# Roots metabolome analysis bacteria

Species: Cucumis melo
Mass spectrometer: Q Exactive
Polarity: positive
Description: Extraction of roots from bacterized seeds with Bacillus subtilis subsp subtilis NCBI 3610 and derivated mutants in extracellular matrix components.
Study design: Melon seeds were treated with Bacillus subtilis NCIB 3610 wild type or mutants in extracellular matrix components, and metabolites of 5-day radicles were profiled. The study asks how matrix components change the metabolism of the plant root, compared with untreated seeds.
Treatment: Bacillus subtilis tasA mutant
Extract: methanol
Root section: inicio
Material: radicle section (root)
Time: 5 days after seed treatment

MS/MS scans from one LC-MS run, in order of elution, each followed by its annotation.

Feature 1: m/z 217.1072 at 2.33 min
* (155.0701 1000) C8H11O3+ (C2H6O2 lost)
* (173.0806 840) C8H13O4+ (C2H4O lost)
* (217.1069 650) C10H17O5+ (precursor)
* (111.0439 618) C6H7O2+
* (129.0544 197) C6H9O3+ (C4H8O2 lost)
* (83.0492 165) C5H7O+
* (101.0596 152) C5H9O2+
* (89.0596 102) C4H9O2+
* (199.0961 97) C10H15O4+ (H2O lost)
* (127.0752 47) C7H11O2+ (C3H6O3 lost)
Best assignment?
The ion is C10H17O5+.

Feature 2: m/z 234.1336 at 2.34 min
* (217.1070 1000) C10H17O5+ (NH3 lost)
* (173.0807 472) C8H13O4+ (C2H7NO lost)
* (155.0702 324) C8H11O3+ (C2H9NO2 lost)
* (111.0439 204) C6H7O2+
* (199.0960 75) C10H15O4+ (H2O + NH3 lost)
* (129.0543 58) C6H9O3+
Best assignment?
The ion is C10H20NO5+.

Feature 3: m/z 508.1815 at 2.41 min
* (268.0812 1000) C12H14NO6+
* (124.0392 419) C6H6NO2+
* (107.0490 307) C7H7O+
* (374.1233 156) C19H20NO7+
* (106.0286 60) C6H4NO+
* (250.0704 40) C12H12NO5+
Annotation?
Tentative composition C24H30NO11+. Likely class: Organooxygen compounds.

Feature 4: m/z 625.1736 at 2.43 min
* (107.0490 1000) C7H7O+
* (343.0807 550) C18H15O7+
* (313.0693 411) C17H13O6+
* (108.0524 280)
* (367.0803 247) C20H15O7+
* (409.0921 103)
* (427.0990 78)
* (445.1125 63) C22H21O10+
* (379.0837 59)
* (349.3171 57)
* (474.8589 57)
* (443.4996 53)
* (505.0061 52)
* (297.9336 50)
* (90.9495 42)
Annotation?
The ion is C28H33O16+.

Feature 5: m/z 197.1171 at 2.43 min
* (197.1168 1000) C11H17O3+ (precursor)
* (107.0854 918) C8H11+ (C3H6O3 lost)
* (179.1065 588) C11H15O2+ (H2O lost)
* (167.1064 512) C10H15O2+ (CH2O lost)
* (133.1010 460) C10H13+ (CH2O2 + H2O lost)
* (151.1116 303) C10H15O+ (CH2O2 lost)
* (161.0957 226) C11H13O+ (2 H2O lost)
* (121.1010 161) C9H13+ (C2H4O3 lost)
* (105.0697 130) C8H9+ (C3H8O3 lost)
* (149.0961 121) C10H13O+ (CH4O2 lost)
* (119.0855 121) C9H11+ (C2H6O3 lost)
* (93.0697 82) C7H9+
* (91.0541 62) C7H7+
* (139.0749 59) C8H11O2+ (C3H6O lost)
Best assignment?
C11H17O3+; most likely C11H16O3 as [M+H]+. No structure assigned.

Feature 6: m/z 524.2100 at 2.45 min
* (203.0699 1000) C12H11O3+
* (233.0806 265) C13H13O4+
* (159.0801 259) C11H11O+
* (131.0853 151) C10H11+
* (157.0651 97) C11H9O+
* (185.0594 90) C12H9O2+
* (189.0910 82) C12H13O2+
* (221.0814 45) C12H13O4+
* (85.0285 40) C4H5O2+
What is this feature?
C25H34NO11+; most likely C25H30O11 as [M+NH4]+. No structure assigned.

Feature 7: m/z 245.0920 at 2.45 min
* (159.0915 1000) C10H11N2+ (C3H2O3 lost)
* (185.0702 375) C11H9N2O+ (C2H4O2 lost)
* (227.0821 372) C13H11N2O2+ (H2O lost)
* (86.0963 248)
* (245.0925 244) C13H13N2O3+ (precursor)
* (132.0807 242) C9H10N+
* (184.0752 227) C12H10NO+ (CH3NO2 lost)
* (201.1016 106) C12H13N2O+ (CO2 lost)
* (156.0796 62)
* (160.0759 48) C10H10NO+ (C3H3NO2 lost)
* (158.0841 46)
* (200.0705 45) C12H10NO2+ (CH3NO lost)
Annotation?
The ion is C13H13N2O3+.

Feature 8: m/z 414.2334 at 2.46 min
* (85.0284 1000) C4H5O2+
* (145.0494 808) C6H9O4+
* (97.0283 615) C5H5O2+
* (127.0388 494) C6H7O3+
* (133.0494 361) C5H9O4+
* (115.0389 341) C5H7O3+
* (163.0600 208) C6H11O5+
* (109.0284 98) C6H5O2+
* (241.0704 87)
* (259.0809 82)
* (223.0599 63) C11H11O5+
* (91.0389 57) C3H7O3+
* (87.0440 43) C4H7O2+
* (99.0439 40) C5H7O2+
What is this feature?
C17H36NO10+; most likely C17H32O10 as [M+NH4]+. No structure assigned. Likely class: Fatty Acyls.
Possible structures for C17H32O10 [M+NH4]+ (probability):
hexyl 6-O-pentopyranosylhexopyranoside, CCCCCCOC1OC(COC2OCC(O)C(O)C2O)C(O)C(O)C1O (0.42)
1-Hexanol arabinosylglucoside, CCCCCCOC1OC(COC2OC(CO)C(O)C2O)C(O)C(O)C1O (0.09)
something else (0.49)

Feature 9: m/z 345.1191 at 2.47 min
* (313.0923 1000) C15H13N4O4+ (CH4O lost)
* (285.0977 610) C14H13N4O3+ (C2H4O2 lost)
* (345.1184 409) C16H17N4O5+ (precursor)
* (288.0974 338) C14H14N3O4+ (C2H3NO lost)
* (216.0767 193) C11H10N3O2+
* (214.0968 164) C12H12N3O+
* (171.0919 125) C11H11N2+
* (244.1097 65)
* (243.0874 41) C12H11N4O2+
Which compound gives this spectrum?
C16H17N4O5+; most likely C16H16N4O5 as [M+H]+. No structure assigned.

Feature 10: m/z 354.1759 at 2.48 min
* (105.0181 1000) C3H5O4+
* (85.0284 992) C4H5O2+
* (127.0388 992) C6H7O3+
* (97.0283 425) C5H5O2+
* (87.0077 375) C3H3O3+
* (145.0494 343) C6H9O4+
* (109.0283 314) C6H5O2+
* (231.0503 229)
* (81.0336 174) C5H5O+
* (159.0289 159) C6H7O5+
* (99.0441 112) C5H7O2+
* (213.0391 63)
* (189.0389 47) C7H9O6+
Annotation?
C14H28NO9+; most likely C14H24O9 as [M+NH4]+. No structure assigned.
Possible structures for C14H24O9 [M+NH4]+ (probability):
CC(C)CCOC1OC(COC(=O)CC(=O)O)C(O)C(O)C1O (in silico) (0.07)
CCCCCOC1OC(COC(=O)CC(=O)O)C(O)C(O)C1O (in silico) (0.05)
something else (0.88)

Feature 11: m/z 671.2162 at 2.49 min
* (245.0629 1000) C8H14NaO7+
* (361.1104 940) C13H22NaO10+
* (107.0490 553) C7H7O+
* (671.2149 358) C28H40NaO17+ (precursor)
Identity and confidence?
C28H40NaO17+; most likely C28H40O17 as [M+Na]+. No structure assigned.

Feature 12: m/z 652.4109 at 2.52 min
* (89.0597 1000) C4H9O2+
* (133.0858 693) C6H13O3+
* (87.0442 202) C4H7O2+
* (177.1119 173) C8H17O4+
Annotation?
[M+NH4]+ of C28H58O15. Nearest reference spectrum HO-PEG14-OH, OCCOCCOCCOCCOCCOCCOCCOCCOCCOCCOCCOCCOCCOCCO; the fit is partial, so an isomer is as likely.

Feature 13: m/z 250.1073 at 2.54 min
* (121.0283 1000) C7H5O2+
* (130.0861 609) C6H12NO2+
* (84.0808 184) C5H10N+
Identity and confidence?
C13H16NO4+; most likely C13H15NO4 as [M+H]+. No structure assigned.
Possible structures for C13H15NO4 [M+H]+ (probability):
1-(4-hydroxybenzoyl)piperidine-2-carboxylic acid, O=C(O)C1CCCCN1C(=O)c1ccc(O)cc1 (0.12)
1-(4-hydroxybenzoyl)-2-methylpyrrolidine-2-carboxylic acid, CC1(C(=O)O)CCCN1C(=O)c1ccc(O)cc1 (0.05)
something else (0.83)

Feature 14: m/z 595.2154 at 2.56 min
* (595.2148 1000) C30H36NaO11+ (precursor)
* (175.0365 212) C8H8NaO3+
* (399.1410 134) C20H24NaO7+
* (385.1252 131) C19H22NaO7+
* (219.0629 63) C10H12NaO4+
* (202.0596 55) C10H11NaO3+•
* (350.1119 10)
Which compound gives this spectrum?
C30H36NaO11+; most likely C30H36O11 as [M+Na]+. No structure assigned.
Possible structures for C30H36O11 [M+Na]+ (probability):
COc1cc(C(O)C(CO)Oc2ccc(C(O)C(CO)Oc3ccc(C=CCO)cc3OC)cc2OC)ccc1O (in silico) (0.13)
COc1cc(C(O)C(CO)Oc2c(OC)cc(C3Oc4c(O)cc(CCCO)cc4C3CO)cc2OC)ccc1O (in silico) (0.06)
COc1cc(C(O)C(CO)Oc2ccc(C3OC(c4ccc(O)c(OC)c4)C(CO)C3CO)cc2OC)ccc1O (0.03)
COc1ccc(C(O)C(CO)Oc2c(OC)cc(C3Oc4c(O)cc(CCCO)cc4C3CO)cc2OC)cc1O (0.03)
something else (0.75)

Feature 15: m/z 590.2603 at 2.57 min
* (131.0490 1000) C9H7O+
* (161.0597 678) C10H9O2+
* (163.0751 430) C10H11O2+
* (187.0758 352) C12H11O2+
* (137.0597 232) C8H9O2+
* (327.1214 188) C19H19O5+
* (119.0491 179) C8H7O+
* (133.0647 161) C9H9O+
* (151.0755 140) C9H11O2+
* (103.0542 139) C8H7+
* (105.0698 70) C8H9+
* (309.1126 69) C19H17O4+
* (205.0856 59) C12H13O3+
* (311.1266 50) C19H19O4+
* (91.0543 48) C7H7+
* (297.1131 48) C18H17O4+
* (339.1228 48) C20H19O5+
* (175.0749 46) C11H11O2+
* (172.0515 46)
* (162.0672 45)
* (323.2321 42)
* (484.6648 42)
What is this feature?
C30H40NO11+; most likely C30H36O11 as [M+NH4]+. No structure assigned.
Possible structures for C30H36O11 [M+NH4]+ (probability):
COc1cc(C(O)C(CO)Oc2ccc(C(O)C(CO)Oc3ccc(C=CCO)cc3OC)cc2OC)ccc1O (in silico) (0.12)
something else (0.88)

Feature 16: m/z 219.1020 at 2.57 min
* (189.0909 1000) C12H13O2+ (CH2O lost)
* (219.1016 939) C13H15O3+ (precursor)
* (174.0673 386) C11H10O2+•
* (201.0908 380) C13H13O2+ (H2O lost)
* (159.0803 265) C11H11O+ (C2H4O2 lost)
* (131.0854 214) C10H11+ (C3H4O3 lost)
* (157.0652 160) C11H9O+ (C2H6O2 lost)
* (129.0698 130) C10H9+ (C3H6O3 lost)
* (169.0647 130) C12H9O+ (CH6O2 lost)
* (141.0698 126) C11H9+ (C2H6O3 lost)
* (186.0678 113) C12H10O2+•
* (191.1068 100) C12H15O2+ (CO lost)
* (172.9523 67)
* (175.0752 64) C11H11O2+ (C2H4O lost)
Identity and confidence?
The ion is C13H15O3+.

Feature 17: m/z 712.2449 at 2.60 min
* (268.0811 1000) C12H14NO6+
* (124.0392 340)
* (374.1232 306) C19H20NO7+
* (107.0490 256) C7H7O+
What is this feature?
The ion is best explained as C32H42NO17+.

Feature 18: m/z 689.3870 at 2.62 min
* (689.3864 1000) C36H58NaO11+ (precursor)
* (375.2134 146) C20H32NaO5+
* (337.1616 133) C16H26NaO6+
* (601.7442 11)
* (305.9811 8)
* (115.1543 8)
What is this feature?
The ion is C36H58NaO11+.
